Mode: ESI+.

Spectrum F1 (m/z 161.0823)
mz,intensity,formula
161.082,999,C8H9N4+ precursor
120.056,843,C6H6N3+ (C2H3N lost)
93.045,494,C5H5N2+ (C3H4N2 lost)
121.064,242,C6H7N3+•
96.044,203,
119.061,188,C7H7N2+ (CH2N2 lost)
95.060,170,C5H7N2+ (C3H2N2 lost)
134.071,169,C7H8N3+ (HCN lost)
79.029,99,C4H3N2+ (C4H6N2 lost)
92.050,90,C6H6N+ (C2H3N3 lost)
111.055,86,
108.056,57,C5H6N3+ (C3H3N lost)
107.060,53,C6H7N2+ (C2H2N2 lost)
136.051,39,
105.045,32,
94.040,31,
94.053,28,
144.056,27,
80.050,26,
110.060,22,
81.045,20,
78.034,19,
137.059,18,
138.066,16,
146.059,14,
121.040,13,
119.957,10,
83.061,9,
Assignment: Ion formula C8H9N4+; adduct and structure open. tR 29 s.

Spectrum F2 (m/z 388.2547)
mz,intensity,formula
89.060,999,C4H9O2+ from *CCOCCO
133.086,637,C6H13O3+ from *CCOCCOCCO
371.229,252,C16H35O9+ (NH3 lost)
177.112,208,C8H17O4+ from *CCOCCOCCOCCO
283.176,35,
327.199,30,
87.044,27,
107.070,27,
221.139,26,
135.101,24,
271.891,21,
100.014,21,
236.890,21,
278.207,20,
125.122,20,
209.009,20,
Assignment: Octaethylene glycol, OCCOCCOCCOCCOCCOCCOCCOCCO; C16H34O9, [M+NH4]+. No standard was run. Likely class: Organooxygen compounds. tR 34 s.
Possible structures for C16H34O9 [M+NH4]+ (probability): 0.91 Octaethylene glycol, OCCOCCOCCOCCOCCOCCOCCOCCO | 0.09 other

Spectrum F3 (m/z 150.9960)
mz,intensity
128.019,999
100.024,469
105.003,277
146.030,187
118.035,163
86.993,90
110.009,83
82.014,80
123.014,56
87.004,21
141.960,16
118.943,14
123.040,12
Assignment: No confident match or formula. tR 40 s.

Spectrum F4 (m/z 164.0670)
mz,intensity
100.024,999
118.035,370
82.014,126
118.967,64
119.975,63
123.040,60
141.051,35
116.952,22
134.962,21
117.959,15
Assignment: No annotation. tR 41 s.

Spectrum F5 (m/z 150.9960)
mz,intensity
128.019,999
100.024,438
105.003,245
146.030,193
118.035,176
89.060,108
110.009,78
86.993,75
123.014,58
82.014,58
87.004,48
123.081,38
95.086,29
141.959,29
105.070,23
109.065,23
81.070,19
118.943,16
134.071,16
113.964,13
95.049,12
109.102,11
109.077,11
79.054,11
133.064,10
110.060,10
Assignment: Unknown. tR 46 s.

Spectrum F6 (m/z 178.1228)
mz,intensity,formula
178.123,999,C11H16NO+ precursor
119.049,439,C8H7O+ (C3H9N lost)
91.054,132,C7H7+ (C4H9NO lost)
154.936,7,
Assignment: Ion formula C11H16NO+; adduct and structure open. tR 47 s.
Possible structures for C11H16NO [M]+ (probability): 0.18 trimethyl(phenacyl)azanium, C[N+](C)(C)CC(=O)c1ccccc1 | 0.05 (2-formylphenyl)methyl-trimethylazanium, C[N+](C)(C)Cc1ccccc1C=O | 0.05 [(E)-2-(4-hydroxyphenyl)ethenyl]-trimethylazanium, C[N+](C)(C)C=Cc1ccc(O)cc1 | 0.72 other

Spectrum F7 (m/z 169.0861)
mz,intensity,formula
109.065,999,C7H9O+ (C2H4O2 lost)
123.081,454,C8H11O+ (CH2O2 lost)
111.044,388,C6H7O2+ (C3H6O lost)
81.070,347,C6H9+ (C3H4O3 lost)
169.086,251,C9H13O3+ precursor
127.075,202,C7H11O2+ (C2H2O lost)
113.964,118,
151.076,85,C9H11O2+ (H2O lost)
131.974,69,
128.019,68,
79.054,63,C6H7+ (C3H6O3 lost)
99.081,61,C6H11O+ (C3H2O2 lost)
146.030,52,
86.956,36,
85.065,33,
145.990,30,
141.091,29,
127.980,23,
118.035,21,
95.086,19,
86.964,18,
90.948,12,
164.040,12,
136.045,12,
104.966,10,
Assignment: Ion formula C9H13O3+; adduct and structure open. tR 47 s.

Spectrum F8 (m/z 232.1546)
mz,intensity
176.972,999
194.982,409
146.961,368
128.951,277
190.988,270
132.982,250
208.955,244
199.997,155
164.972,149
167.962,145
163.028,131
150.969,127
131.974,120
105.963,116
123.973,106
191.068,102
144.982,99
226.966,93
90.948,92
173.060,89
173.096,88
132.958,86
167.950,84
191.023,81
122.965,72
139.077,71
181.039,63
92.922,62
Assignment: No annotation. tR 48 s.

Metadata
Source given for the study: environmental samples
Instrument: Q Exactive
Setting: oxycline
Material: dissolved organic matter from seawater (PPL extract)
Extract: solid phase extraction (PPL), methanol
Method: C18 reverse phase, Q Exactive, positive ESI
Study: Lab ETNP 2017 and 2018
